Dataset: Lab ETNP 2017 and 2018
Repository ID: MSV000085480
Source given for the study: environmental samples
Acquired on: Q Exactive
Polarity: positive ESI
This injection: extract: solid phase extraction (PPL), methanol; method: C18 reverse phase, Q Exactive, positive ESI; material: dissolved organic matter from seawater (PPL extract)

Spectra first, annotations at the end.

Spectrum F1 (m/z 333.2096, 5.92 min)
333.210[1000] = C17H33O4S+ (precursor)
315.159[56]
287.164[41]
269.154[35]
189.164[80] = C14H21+
165.091[50] = C10H13O2+
157.102[30] = C12H13+
147.117[36] = C11H15+
145.103[30]
133.101[49]
123.117[41] = C9H15+
123.081[32] = C8H11O+
119.086[81] = C9H11+
119.016[33] = C4H7O2S+
109.101[77] = C8H13+
107.086[43] = C8H11+
105.070[65] = C8H9+
97.101[77] = C7H13+
95.086[119] = C7H11+
93.070[48] = C7H9+
83.086[60] = C6H11+
81.070[93] = C6H9+
Spectrum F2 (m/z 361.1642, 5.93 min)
361.163[1000] = C20H25O6+ (precursor)
343.154[219] = C20H23O5+
325.143[78] = C20H21O4+
315.159[126] = C19H23O4+
307.192[163]
297.149[145] = C19H21O3+
269.154[70] = C18H21O2+
255.138[83] = C17H19O2+
197.133[63] = C15H17+
183.117[66] = C14H15+
157.101[86] = C12H13+
145.101[65]
135.080[63] = C9H11O+
121.102[92] = C9H13+
113.096[256] = C7H13O+
109.101[66] = C8H13+
109.065[63] = C7H9O+
107.086[73] = C8H11+
95.086[406] = C7H11+
95.049[83] = C6H7O+
93.070[93] = C7H9+
81.070[74] = C6H9+
Spectrum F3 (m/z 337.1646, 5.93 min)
337.163[1000] = C18H25O6+ (precursor)
319.154[497] = C18H23O5+
301.144[346] = C18H21O4+
291.159[253] = C17H23O4+
273.149[398] = C17H21O3+
259.133[201] = C16H19O3+
255.139[212] = C17H19O2+
245.154[180] = C16H21O2+
231.139[232] = C15H19O2+
227.143[174] = C16H19O+
217.122[181] = C14H17O2+
213.127[161] = C15H17O+
185.133[177] = C14H17+
173.096[183] = C12H13O+
171.117[180] = C13H15+
161.096[138] = C11H13O+
159.117[165] = C12H15+
157.101[164] = C12H13+
145.101[181]
135.081[139] = C9H11O+
119.086[144] = C9H11+
109.065[155] = C7H9O+

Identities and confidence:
F1 (333.2096): C17H33O4S+ fits the precursor and fragments; [M+H]+ of C17H32O4S. Structure not assigned.
F2 (361.1642): Composition C20H25O6+; not identified further.
F3 (337.1646): Likely formula C18H24O6 ([M+H]+, ion C18H25O6+). (p = 0.95)
